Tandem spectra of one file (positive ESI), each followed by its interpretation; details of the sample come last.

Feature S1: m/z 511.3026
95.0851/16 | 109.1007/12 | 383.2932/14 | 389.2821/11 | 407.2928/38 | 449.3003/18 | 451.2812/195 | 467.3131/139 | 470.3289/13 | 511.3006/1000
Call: Ion formula C29H44NaO6+; adduct and structure open. Confidence 0.93. Observed at 452 s.
Peak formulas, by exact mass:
- 95.0851 = C7H11+
- 109.1007 = C8H13+
- 389.2821 = C26H38NaO+
- 407.2928 = C26H40NaO2+
- 451.2812 = C27H40NaO4+
- 467.3131 = C28H44NaO4+
- 511.3006 = C29H44NaO6+ (precursor)

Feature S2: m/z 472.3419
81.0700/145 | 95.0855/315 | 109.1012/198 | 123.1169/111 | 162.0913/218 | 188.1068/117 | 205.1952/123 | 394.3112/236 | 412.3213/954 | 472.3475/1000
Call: Unassigned. Observed at 453 s.

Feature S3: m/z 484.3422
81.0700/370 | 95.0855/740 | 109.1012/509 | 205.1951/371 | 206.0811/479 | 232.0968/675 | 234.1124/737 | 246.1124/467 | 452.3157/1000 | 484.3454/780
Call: No confident match or formula. Observed at 459 s.

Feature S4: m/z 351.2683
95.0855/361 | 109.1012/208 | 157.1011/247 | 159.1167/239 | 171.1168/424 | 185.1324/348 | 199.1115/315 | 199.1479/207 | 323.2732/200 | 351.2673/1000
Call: Ion formula C25H35O+; adduct and structure open. Confidence 0.97. Observed at 462 s.
Peak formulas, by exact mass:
- 95.0855 = C7H11+
- 109.1012 = C8H13+
- 157.1011 = C12H13+
- 159.1167 = C12H15+
- 171.1168 = C13H15+
- 185.1324 = C14H17+
- 199.1115 = C14H15O+
- 199.1479 = C15H19+
- 323.2732 = C24H35+
- 351.2673 = C25H35O+ (precursor)

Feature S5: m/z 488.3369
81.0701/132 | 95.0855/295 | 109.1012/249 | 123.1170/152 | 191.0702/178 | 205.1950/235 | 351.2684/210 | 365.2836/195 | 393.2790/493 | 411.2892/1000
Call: Ion formula C29H46NO5+; adduct and structure open. Confidence 1.00. Observed at 462 s.
Peak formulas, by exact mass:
- 81.0701 = C6H9+
- 95.0855 = C7H11+
- 109.1012 = C8H13+
- 191.0702 = C11H11O3+
- 205.1950 = C15H25+
- 351.2684 = C25H35O+
- 365.2836 = C26H37O+
- 393.2790 = C27H37O2+
- 411.2892 = C27H39O3+

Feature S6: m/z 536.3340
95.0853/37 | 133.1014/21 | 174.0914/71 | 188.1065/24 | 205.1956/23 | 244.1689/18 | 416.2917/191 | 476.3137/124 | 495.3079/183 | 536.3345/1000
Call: Ion C31H47NNaO5+, likely [M+Na]+ of C31H47NO5; structure open. Confidence 0.96. Observed at 462 s.
Possible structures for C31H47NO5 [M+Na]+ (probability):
- 0.12 CCC1(C)CCCC2(C)C1CCC1(C)C2CC(OC(C)=O)C2(C)C3=C(C(C)NC3=O)C(OC(C)=O)CC12 (in silico)
- 0.88 not listed
Peak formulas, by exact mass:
- 95.0853 = C7H11+
- 174.0914 = C11H12NO+
- 188.1065 = C12H14NO+
- 205.1956 = C15H25+
- 244.1689 = C16H22NO+
- 416.2917 = C27H39NNaO+
- 476.3137 = C29H43NNaO3+
- 495.3079 = C29H44NaO5+
- 536.3345 = C31H47NNaO5+ (precursor)

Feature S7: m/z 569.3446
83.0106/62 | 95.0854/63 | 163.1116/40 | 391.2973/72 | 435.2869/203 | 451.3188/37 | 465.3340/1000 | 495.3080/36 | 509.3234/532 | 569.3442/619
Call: Ion C32H50NaO7+, likely [M+Na]+ of C32H50O7; structure open. Confidence 0.98. Observed at 464 s.
Peak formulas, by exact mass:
- 83.0106 = C2H4NaO2+
- 95.0854 = C7H11+
- 391.2973 = C26H40NaO+
- 435.2869 = C27H40NaO3+
- 465.3340 = C29H46NaO3+
- 509.3234 = C30H46NaO5+
- 569.3442 = C32H50NaO7+ (precursor)

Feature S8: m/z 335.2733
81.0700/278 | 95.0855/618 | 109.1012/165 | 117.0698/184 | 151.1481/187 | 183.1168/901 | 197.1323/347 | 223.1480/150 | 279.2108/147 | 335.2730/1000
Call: Best ion formula, uncertain: C25H35+. Confidence 0.56. Observed at 464 s.
Peak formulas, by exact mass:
- 81.0700 = C6H9+
- 95.0855 = C7H11+
- 109.1012 = C8H13+
- 117.0698 = C9H9+
- 151.1481 = C11H19+
- 183.1168 = C14H15+
- 197.1323 = C15H17+
- 223.1480 = C17H19+
- 279.2108 = C21H27+
- 335.2730 = C25H35+ (precursor)

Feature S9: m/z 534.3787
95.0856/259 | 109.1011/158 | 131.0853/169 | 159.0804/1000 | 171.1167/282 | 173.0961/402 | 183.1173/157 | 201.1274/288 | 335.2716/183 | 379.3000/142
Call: Ion C31H52NO6+, likely [M+NH4]+ of C31H48O6; structure open. Confidence 0.99. Observed at 464 s.
Peak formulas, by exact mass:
- 95.0856 = C7H11+
- 109.1011 = C8H13+
- 131.0853 = C10H11+
- 159.0804 = C11H11O+
- 171.1167 = C13H15+
- 173.0961 = C12H13O+
- 183.1173 = C14H15+
- 201.1274 = C14H17O+

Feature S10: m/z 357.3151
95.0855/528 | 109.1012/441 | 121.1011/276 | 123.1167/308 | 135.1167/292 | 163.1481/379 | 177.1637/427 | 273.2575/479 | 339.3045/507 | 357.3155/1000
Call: Ion formula C25H41O+; adduct and structure open. Confidence 0.99. Observed at 467 s.
Peak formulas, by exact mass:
- 95.0855 = C7H11+
- 109.1012 = C8H13+
- 163.1481 = C12H19+
- 177.1637 = C13H21+
- 273.2575 = C20H33+
- 339.3045 = C25H39+
- 357.3155 = C25H41O+ (precursor)

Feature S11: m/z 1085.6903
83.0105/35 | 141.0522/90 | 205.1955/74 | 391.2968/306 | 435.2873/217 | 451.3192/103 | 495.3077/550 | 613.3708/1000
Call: Unassigned. Observed at 468 s.

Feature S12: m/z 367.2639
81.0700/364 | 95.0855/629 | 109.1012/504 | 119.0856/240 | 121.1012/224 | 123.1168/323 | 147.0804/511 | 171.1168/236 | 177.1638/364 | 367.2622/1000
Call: Best ion formula, uncertain: C25H35O2+. Confidence 0.60. Observed at 469 s.
Peak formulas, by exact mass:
- 81.0700 = C6H9+
- 95.0855 = C7H11+
- 109.1012 = C8H13+
- 119.0856 = C9H11+
- 147.0804 = C10H11O+
- 171.1168 = C13H15+
- 177.1638 = C13H21+
- 367.2622 = C25H35O2+ (precursor)

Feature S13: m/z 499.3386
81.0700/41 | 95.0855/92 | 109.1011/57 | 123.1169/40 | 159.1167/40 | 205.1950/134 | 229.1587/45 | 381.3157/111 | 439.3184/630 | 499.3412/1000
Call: Ion C29H48NaO5+, likely [M+Na]+ of C29H48O5; structure open. Class: Prenol lipids. Confidence 1.00. Observed at 471 s.
Peak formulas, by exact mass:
- 81.0700 = C6H9+
- 95.0855 = C7H11+
- 109.1011 = C8H13+
- 159.1167 = C12H15+
- 205.1950 = C15H25+
- 229.1587 = C16H21O+
- 381.3157 = C27H41O+
- 439.3184 = C27H44NaO3+
- 499.3412 = C29H48NaO5+ (precursor)

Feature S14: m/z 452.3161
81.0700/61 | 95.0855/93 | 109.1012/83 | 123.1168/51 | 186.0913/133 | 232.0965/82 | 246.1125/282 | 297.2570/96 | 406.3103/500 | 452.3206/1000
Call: No annotation. Observed at 472 s.

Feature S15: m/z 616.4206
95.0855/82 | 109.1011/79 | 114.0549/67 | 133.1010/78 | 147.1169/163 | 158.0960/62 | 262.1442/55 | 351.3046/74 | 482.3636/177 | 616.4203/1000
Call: Ion formula C36H58NO7+; adduct and structure open. Confidence 0.93. Observed at 472 s.
Peak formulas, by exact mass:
- 95.0855 = C7H11+
- 109.1011 = C8H13+
- 114.0549 = C5H8NO2+
- 147.1169 = C11H15+
- 158.0960 = C11H12N+
- 262.1442 = C15H20NO3+
- 351.3046 = C26H39+
- 482.3636 = C31H48NO3+
- 616.4203 = C36H58NO7+ (precursor)

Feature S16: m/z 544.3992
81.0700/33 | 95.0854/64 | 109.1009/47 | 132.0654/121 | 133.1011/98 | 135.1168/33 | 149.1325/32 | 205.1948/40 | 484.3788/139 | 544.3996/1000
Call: Ion formula C33H54NO5+; adduct and structure open. Confidence 0.99. Observed at 473 s.
Peak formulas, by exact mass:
- 81.0700 = C6H9+
- 95.0854 = C7H11+
- 109.1009 = C8H13+
- 132.0654 = C5H10NO3+
- 149.1325 = C11H17+
- 205.1948 = C15H25+
- 484.3788 = C31H50NO3+
- 544.3996 = C33H54NO5+ (precursor)

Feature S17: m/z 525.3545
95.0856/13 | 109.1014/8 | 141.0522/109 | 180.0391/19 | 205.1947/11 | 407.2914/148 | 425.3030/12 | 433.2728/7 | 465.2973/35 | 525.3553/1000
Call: Ion C31H50NaO5+, likely [M+Na]+ of C31H50O5; structure open. Confidence 0.92. Observed at 473 s.
Peak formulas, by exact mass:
- 95.0856 = C7H11+
- 109.1014 = C8H13+
- 141.0522 = C5H10NaO3+
- 205.1947 = C15H25+
- 407.2914 = C26H40NaO2+
- 425.3030 = C26H42NaO3+
- 465.2973 = C28H42NaO4+
- 525.3553 = C31H50NaO5+ (precursor)

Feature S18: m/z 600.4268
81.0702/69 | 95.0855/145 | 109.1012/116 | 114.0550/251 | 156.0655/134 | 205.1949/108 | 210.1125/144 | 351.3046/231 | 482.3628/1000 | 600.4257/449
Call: Ion formula C36H58NO6+; adduct and structure open. Confidence 0.98. Observed at 475 s.
Peak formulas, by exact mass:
- 81.0702 = C6H9+
- 95.0855 = C7H11+
- 109.1012 = C8H13+
- 114.0550 = C5H8NO2+
- 156.0655 = C7H10NO3+
- 205.1949 = C15H25+
- 210.1125 = C11H16NO3+
- 351.3046 = C26H39+
- 482.3628 = C31H48NO3+
- 600.4257 = C36H58NO6+ (precursor)

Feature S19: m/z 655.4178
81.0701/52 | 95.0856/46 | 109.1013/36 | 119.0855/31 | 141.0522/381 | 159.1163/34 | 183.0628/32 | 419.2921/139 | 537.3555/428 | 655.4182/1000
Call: Ion C37H60NaO8+, likely [M+Na]+ of C37H60O8; structure open. Class: Prenol lipids. Confidence 0.97. Observed at 476 s.
Peak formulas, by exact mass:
- 81.0701 = C6H9+
- 95.0856 = C7H11+
- 109.1013 = C8H13+
- 119.0855 = C9H11+
- 141.0522 = C5H10NaO3+
- 159.1163 = C12H15+
- 183.0628 = C7H12NaO4+
- 419.2921 = C27H40NaO2+
- 537.3555 = C32H50NaO5+
- 655.4182 = C37H60NaO8+ (precursor)

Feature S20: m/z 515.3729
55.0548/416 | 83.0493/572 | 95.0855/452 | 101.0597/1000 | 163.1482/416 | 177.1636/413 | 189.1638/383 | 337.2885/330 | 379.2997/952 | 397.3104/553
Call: Ion formula C32H51O5+; adduct and structure open. Confidence 1.00. Observed at 477 s.
Peak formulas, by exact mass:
- 55.0548 = C4H7+
- 83.0493 = C5H7O+
- 95.0855 = C7H11+
- 101.0597 = C5H9O2+
- 163.1482 = C12H19+
- 177.1636 = C13H21+
- 189.1638 = C14H21+
- 337.2885 = C25H37+
- 379.2997 = C27H39O+
- 397.3104 = C27H41O2+

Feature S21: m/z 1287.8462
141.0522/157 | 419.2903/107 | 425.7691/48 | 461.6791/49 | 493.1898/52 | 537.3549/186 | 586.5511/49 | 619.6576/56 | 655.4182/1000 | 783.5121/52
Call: No annotation. Observed at 477 s.

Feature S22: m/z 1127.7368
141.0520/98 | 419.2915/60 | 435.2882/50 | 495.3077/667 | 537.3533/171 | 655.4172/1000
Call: No confident match or formula. Observed at 478 s.

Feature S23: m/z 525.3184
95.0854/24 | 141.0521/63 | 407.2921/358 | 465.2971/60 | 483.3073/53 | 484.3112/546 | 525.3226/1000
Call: No annotation. Observed at 482 s.

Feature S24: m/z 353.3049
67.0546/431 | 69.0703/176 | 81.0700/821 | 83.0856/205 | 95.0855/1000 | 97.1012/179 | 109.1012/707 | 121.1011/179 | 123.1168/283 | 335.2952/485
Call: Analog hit: FA 18:1;O2 | [M+H-H2O]+ | delta +56.0626 | +C4H8. Ion formula C22H41O3+. Probably C4H8 more (longer chain); the site is not known. The scaffold is a hypothesis. Observed at 483 s.
Peak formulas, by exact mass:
- 67.0546 = C5H7+
- 69.0703 = C5H9+
- 81.0700 = C6H9+
- 83.0856 = C6H11+
- 95.0855 = C7H11+
- 97.1012 = C7H13+
- 109.1012 = C8H13+
- 335.2952 = C22H39O2+

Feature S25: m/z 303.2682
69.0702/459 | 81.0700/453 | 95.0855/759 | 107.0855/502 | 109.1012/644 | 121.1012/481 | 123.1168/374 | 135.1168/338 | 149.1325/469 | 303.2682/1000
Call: Ion formula C21H35O+; adduct and structure open. Confidence 1.00. Observed at 483 s.
Peak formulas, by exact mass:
- 69.0702 = C5H9+
- 81.0700 = C6H9+
- 95.0855 = C7H11+
- 107.0855 = C8H11+
- 109.1012 = C8H13+
- 149.1325 = C11H17+
- 303.2682 = C21H35O+ (precursor)

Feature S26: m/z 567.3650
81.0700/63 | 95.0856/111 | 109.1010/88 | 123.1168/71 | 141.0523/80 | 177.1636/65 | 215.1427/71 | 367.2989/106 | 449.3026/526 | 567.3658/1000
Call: Ion C33H52NaO6+, likely [M+Na]+ of C33H52O6; structure open. Confidence 0.99. Observed at 483 s.
Peak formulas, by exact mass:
- 81.0700 = C6H9+
- 95.0856 = C7H11+
- 109.1010 = C8H13+
- 141.0523 = C5H10NaO3+
- 177.1636 = C13H21+
- 215.1427 = C15H19O+
- 367.2989 = C26H39O+
- 449.3026 = C28H42NaO3+
- 567.3658 = C33H52NaO6+ (precursor)

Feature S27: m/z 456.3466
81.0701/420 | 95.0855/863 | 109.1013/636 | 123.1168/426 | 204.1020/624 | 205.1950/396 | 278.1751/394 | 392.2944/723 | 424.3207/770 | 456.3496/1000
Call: Ion C29H46NO3+, likely [M+H]+ of C29H45NO3; structure open. Confidence 0.75. Observed at 484 s.
Peak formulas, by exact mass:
- 81.0701 = C6H9+
- 95.0855 = C7H11+
- 109.1013 = C8H13+
- 204.1020 = C12H14NO2+
- 205.1950 = C15H25+
- 278.1751 = C16H24NO3+
- 392.2944 = C27H38NO+
- 424.3207 = C28H42NO2+
- 456.3496 = C29H46NO3+ (precursor)

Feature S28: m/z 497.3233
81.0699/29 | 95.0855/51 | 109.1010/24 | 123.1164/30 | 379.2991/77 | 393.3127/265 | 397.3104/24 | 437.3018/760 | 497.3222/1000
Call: Ion C29H46NaO5+, likely [M+Na]+ of C29H46O5; structure open. Confidence 0.95. Observed at 487 s.
Peak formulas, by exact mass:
- 95.0855 = C7H11+
- 379.2991 = C27H39O+
- 393.3127 = C26H42NaO+
- 437.3018 = C27H42NaO3+
- 497.3222 = C29H46NaO5+ (precursor)

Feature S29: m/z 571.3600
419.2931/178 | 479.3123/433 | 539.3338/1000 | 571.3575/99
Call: Ion C32H52NaO7+, likely [M+Na]+ of C32H52O7; structure open. Confidence 0.94. Observed at 488 s.
Peak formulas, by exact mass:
- 479.3123 = C29H44NaO4+
- 539.3338 = C31H48NaO6+
- 571.3575 = C32H52NaO7+ (precursor)

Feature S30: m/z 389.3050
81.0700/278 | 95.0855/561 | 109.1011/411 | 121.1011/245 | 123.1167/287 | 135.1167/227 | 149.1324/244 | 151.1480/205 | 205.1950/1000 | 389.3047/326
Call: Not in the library, but it fragments like Alpha-Boswellic acid (CC1(C)CCC2(C)CCC3(C)C(=CCC4C5(C)CCC(O)C(C)(C(=O)O)C5CCC43C)C2C1) offset by -68.0626 = -C5H8. Formula C25H40O3, [M+H]+. The scaffold is a hypothesis. Observed at 489 s.
Peak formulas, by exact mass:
- 81.0700 = C6H9+
- 95.0855 = C7H11+
- 109.1011 = C8H13+
- 149.1324 = C11H17+
- 151.1480 = C11H19+
- 205.1950 = C15H25+
- 389.3047 = C25H41O3+ (precursor)

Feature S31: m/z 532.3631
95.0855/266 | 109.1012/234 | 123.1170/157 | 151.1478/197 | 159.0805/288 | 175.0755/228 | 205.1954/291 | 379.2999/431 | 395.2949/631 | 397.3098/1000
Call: Ion formula C31H50NO6+; adduct and structure open. Confidence 1.00. Observed at 489 s.
Peak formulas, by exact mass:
- 95.0855 = C7H11+
- 109.1012 = C8H13+
- 151.1478 = C11H19+
- 159.0805 = C11H11O+
- 175.0755 = C11H11O2+
- 205.1954 = C15H25+
- 379.2999 = C27H39O+
- 395.2949 = C27H39O2+
- 397.3098 = C27H41O2+

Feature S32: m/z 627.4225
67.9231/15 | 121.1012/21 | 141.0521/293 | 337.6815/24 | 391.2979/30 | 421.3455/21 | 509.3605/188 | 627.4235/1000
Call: Ion C36H60NaO7+, likely [M+Na]+ of C36H60O7; structure open. Class: Prenol lipids. Confidence 0.98. Observed at 491 s.
Peak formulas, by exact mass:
- 141.0521 = C5H10NaO3+
- 391.2979 = C26H40NaO+
- 421.3455 = C30H45O+
- 509.3605 = C31H50NaO4+
- 627.4235 = C36H60NaO7+ (precursor)

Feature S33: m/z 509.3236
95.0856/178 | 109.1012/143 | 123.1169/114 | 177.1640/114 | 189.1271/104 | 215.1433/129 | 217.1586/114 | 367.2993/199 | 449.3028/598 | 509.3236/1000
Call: Ion C30H46NaO5+, likely [M+Na]+ of C30H46O5; structure open. Confidence 0.98. Observed at 493 s.
Peak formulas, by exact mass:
- 95.0856 = C7H11+
- 109.1012 = C8H13+
- 177.1640 = C13H21+
- 189.1271 = C13H17O+
- 215.1433 = C15H19O+
- 217.1586 = C15H21O+
- 367.2993 = C26H39O+
- 449.3028 = C28H42NaO3+
- 509.3236 = C30H46NaO5+ (precursor)

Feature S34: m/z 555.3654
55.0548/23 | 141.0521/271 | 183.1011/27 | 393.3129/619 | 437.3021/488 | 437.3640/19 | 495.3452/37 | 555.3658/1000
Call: Ion C32H52NaO6+, likely [M+Na]+ of C32H52O6; structure open. Class: Prenol lipids. Confidence 0.98. Observed at 495 s.
Possible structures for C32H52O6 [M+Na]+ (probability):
- 0.29 CCC(O)CC(=O)OC1CC2C3(C)CCC4C(C)(CC)CCCC4(C)C3CC(O)C2(C)C(C=O)C1C(C)=O
- 0.03 CCC(O)CC(=O)OC1CC2C(C)(CC1C(C)=O)C(OC(C)=O)CC1C3(C)CCCC(C)(C)C3CCC21C (in silico)
- 0.68 not listed
Peak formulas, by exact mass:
- 141.0521 = C5H10NaO3+
- 183.1011 = C10H15O3+
- 393.3129 = C26H42NaO+
- 437.3021 = C27H42NaO3+
- 495.3452 = C30H48NaO4+
- 555.3658 = C32H52NaO6+ (precursor)

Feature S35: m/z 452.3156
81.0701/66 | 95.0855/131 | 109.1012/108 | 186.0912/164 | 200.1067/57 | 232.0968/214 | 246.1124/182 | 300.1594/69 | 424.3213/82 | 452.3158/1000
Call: Ion formula C29H42NO3+; adduct and structure open. Confidence 0.98. Observed at 495 s.
Peak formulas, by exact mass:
- 81.0701 = C6H9+
- 95.0855 = C7H11+
- 109.1012 = C8H13+
- 186.0912 = C12H12NO+
- 200.1067 = C13H14NO+
- 232.0968 = C13H14NO3+
- 246.1124 = C14H16NO3+
- 300.1594 = C18H22NO3+
- 424.3213 = C28H42NO2+
- 452.3158 = C29H42NO3+ (precursor)

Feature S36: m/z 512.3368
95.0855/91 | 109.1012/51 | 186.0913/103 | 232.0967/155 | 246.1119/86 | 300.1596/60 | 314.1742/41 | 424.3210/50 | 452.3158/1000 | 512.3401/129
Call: Ion formula C31H46NO5+; adduct and structure open. Confidence 1.00. Observed at 496 s.
Peak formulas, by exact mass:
- 95.0855 = C7H11+
- 109.1012 = C8H13+
- 186.0913 = C12H12NO+
- 232.0967 = C13H14NO3+
- 246.1119 = C14H16NO3+
- 300.1596 = C18H22NO3+
- 314.1742 = C19H24NO3+
- 424.3210 = C28H42NO2+
- 452.3158 = C29H42NO3+
- 512.3401 = C31H46NO5+ (precursor)

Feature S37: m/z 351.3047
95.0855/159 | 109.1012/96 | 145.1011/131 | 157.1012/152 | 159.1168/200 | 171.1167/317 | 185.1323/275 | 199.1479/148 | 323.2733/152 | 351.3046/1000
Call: Best ion formula, uncertain: C26H39+. Confidence 0.83. Observed at 497 s.
Peak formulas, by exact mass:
- 95.0855 = C7H11+
- 109.1012 = C8H13+
- 145.1011 = C11H13+
- 157.1012 = C12H13+
- 159.1168 = C12H15+
- 171.1167 = C13H15+
- 185.1323 = C14H17+
- 199.1479 = C15H19+
- 323.2733 = C24H35+
- 351.3046 = C26H39+ (precursor)

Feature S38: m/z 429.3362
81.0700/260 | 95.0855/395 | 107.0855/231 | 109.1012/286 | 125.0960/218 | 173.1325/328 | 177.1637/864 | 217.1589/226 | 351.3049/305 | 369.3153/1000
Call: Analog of 2a-Acetoxy-3,22-stictandione (CC(=O)OC1CC2(C)C(CCC3(C)C2CCC2C4(C)CCC(C)(C)C(=O)C4CCC23C)C(C)(C)C1=O); mass difference -70.0419, -C4H6O. That gives C28H44O3 ([M+H]+). The formula is firmer than the structure. Observed at 498 s.
Peak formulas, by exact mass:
- 81.0700 = C6H9+
- 95.0855 = C7H11+
- 107.0855 = C8H11+
- 109.1012 = C8H13+
- 125.0960 = C8H13O+
- 173.1325 = C13H17+
- 177.1637 = C13H21+
- 351.3049 = C26H39+
- 369.3153 = C26H41O+

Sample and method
Source given for the study: environmental samples
Acquired on: Q Exactive
Run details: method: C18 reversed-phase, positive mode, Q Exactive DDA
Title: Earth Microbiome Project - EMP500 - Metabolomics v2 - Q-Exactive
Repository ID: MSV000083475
